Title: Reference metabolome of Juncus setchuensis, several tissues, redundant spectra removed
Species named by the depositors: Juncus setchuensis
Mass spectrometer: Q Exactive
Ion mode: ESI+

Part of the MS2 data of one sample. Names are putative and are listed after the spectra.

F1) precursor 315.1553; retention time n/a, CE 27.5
{"mz": [56.966, 70.066, 71.050, 72.082, 84.045, 85.029, 99.045, 108.081, 116.071, 126.092, 130.050, 140.002, 142.018, 154.086, 158.012, 160.028, 182.081, 184.097, 200.092, 228.087, 269.150, 315.156], "rel": [97, 269, 43, 59, 177, 52, 99, 68, 151, 557, 40, 47, 72, 999, 46, 43, 309, 94, 424, 242, 45, 135], "assignment": ["", "C4H8N+", "C4H7O+", "C4H10N+", "C4H6NO+", "C4H5O2+", "C5H7O2+", "C7H10N+", "C5H10NO2+", "C7H12NO+", "C5H8NO3+", "", "", "C8H12NO2+", "", "", "C9H12NO3+", "C9H14NO3+", "C9H14NO4+", "C10H14NO5+ loss of C4H9NO", "C13H21N2O4+ loss of CH2O2", "precursor"]}
F2) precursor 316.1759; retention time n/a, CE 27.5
{"mz": [55.055, 56.966, 67.055, 69.071, 79.055, 81.071, 84.045, 95.086, 97.065, 97.102, 102.055, 123.117, 130.050, 141.128, 148.061, 169.123, 187.133, 270.171, 273.073, 298.166, 301.066, 316.173], "rel": [99, 35, 173, 33, 60, 999, 464, 49, 39, 48, 188, 784, 284, 93, 304, 28, 86, 46, 33, 35, 109, 35], "assignment": ["C4H7+", "", "C5H7+", "", "C6H7+", "C6H9+", "C4H6NO+", "C7H11+", "", "C7H13+", "C4H8NO2+", "C9H15+", "C5H8NO3+", "C9H17O+", "C5H10NO4+", "", "C10H19O3+", "C14H24NO4+ loss of CH2O2", "", "", "", "precursor"]}
F3) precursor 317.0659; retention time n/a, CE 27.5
{"mz": [56.965, 67.055, 69.070, 93.070, 97.065, 150.031, 153.018, 245.045, 274.047, 285.041, 301.034, 302.042, 317.066], "rel": [20, 28, 25, 24, 55, 119, 239, 28, 40, 45, 28, 995, 999], "assignment": ["", "", "", "", "", "C8H6O3+•", "C7H5O4+", "", "", "C15H9O6+ loss of CH4O", "", "C15H10O7+•", "precursor"]}
F4) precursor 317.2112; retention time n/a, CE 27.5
{"mz": [55.055, 67.055, 79.055, 81.071, 91.055, 93.071, 95.050, 95.086, 105.070, 107.086, 109.065, 109.102, 119.086, 123.081, 135.081, 137.096, 145.101, 151.075, 189.128, 207.138, 299.201, 317.211], "rel": [198, 665, 132, 341, 183, 261, 372, 284, 285, 567, 247, 999, 711, 420, 134, 882, 137, 873, 370, 365, 133, 923], "assignment": ["C4H7+", "C5H7+", "C6H7+", "C6H9+", "C7H7+", "C7H9+", "C6H7O+", "C7H11+", "C8H9+", "C8H11+", "C7H9O+", "C8H13+", "C9H11+", "C8H11O+", "C9H11O+", "C9H13O+", "C11H13+", "C9H11O2+", "C13H17O+", "C13H19O2+", "C20H27O2+ loss of H2O", "precursor"]}
F5) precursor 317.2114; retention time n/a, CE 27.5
{"mz": [55.055, 67.055, 81.071, 91.055, 93.070, 95.050, 95.086, 105.070, 107.086, 109.065, 109.102, 119.086, 123.081, 133.101, 135.081, 137.096, 145.101, 151.076, 189.128, 207.138, 299.201, 317.211], "rel": [139, 595, 356, 192, 244, 325, 223, 166, 447, 200, 999, 589, 250, 102, 108, 746, 122, 687, 275, 294, 106, 828], "assignment": ["C4H7+", "C5H7+", "C6H9+", "C7H7+", "C7H9+", "C6H7O+", "C7H11+", "C8H9+", "C8H11+", "C7H9O+", "C8H13+", "C9H11+", "C8H11O+", "C10H13+", "C9H11O+", "C9H13O+", "C11H13+", "C9H11O2+", "C13H17O+", "C13H19O2+", "C20H27O2+ loss of H2O", "precursor"]}

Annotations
F1 (315.1553): Likely formula C14H22N2O6 ([M+H]+, ion C14H23N2O6+). Likely class: Carboxylic acids and derivatives.
F2 (316.1759): Likely formula C15H25NO6 ([M+H]+, ion C15H26NO6+). Likely class: Carboxylic acids and derivatives.
F3 (317.0659): The ion is C16H13O7+. Likely class: Flavonoids.
F4 (317.2112): Likely formula C20H28O3 ([M+H]+, ion C20H29O3+).
Possible structures for C20H28O3 [M+H]+ (probability): hydroxyretinoate, CC(C=CC1=C(C)C(O)CCC1(C)C)=CC=CC(C)=CC(=O)O (0.18); CC(C=CC1=C(C)C(=O)C(O)CC1(C)C)=CC=CC(C)=CCO (0.07); CC(C=CC=C(C)C=CC(=O)C1(C)CC(O)CC1(C)C)=CC=O (0.05); CC(C=CC=C(C)C=CC12OC1(C)CC(O)CC2(C)C)=CC=O (in silico) (0.03); none of these (0.67)
F5 (317.2114): Likely formula C20H28O3 ([M+H]+, ion C20H29O3+).
Possible structures for C20H28O3 [M+H]+ (probability): hydroxyretinoate, CC(C=CC1=C(C)C(O)CCC1(C)C)=CC=CC(C)=CC(=O)O (0.18); CC(C=CC1=C(C)C(=O)C(O)CC1(C)C)=CC=CC(C)=CCO (0.07); CC(C=CC=C(C)C=CC(=O)C1(C)CC(O)CC1(C)C)=CC=O (0.05); CC(C=CC=C(C)C=CC12OC1(C)CC(O)CC2(C)C)=CC=O (in silico) (0.03); none of these (0.67)
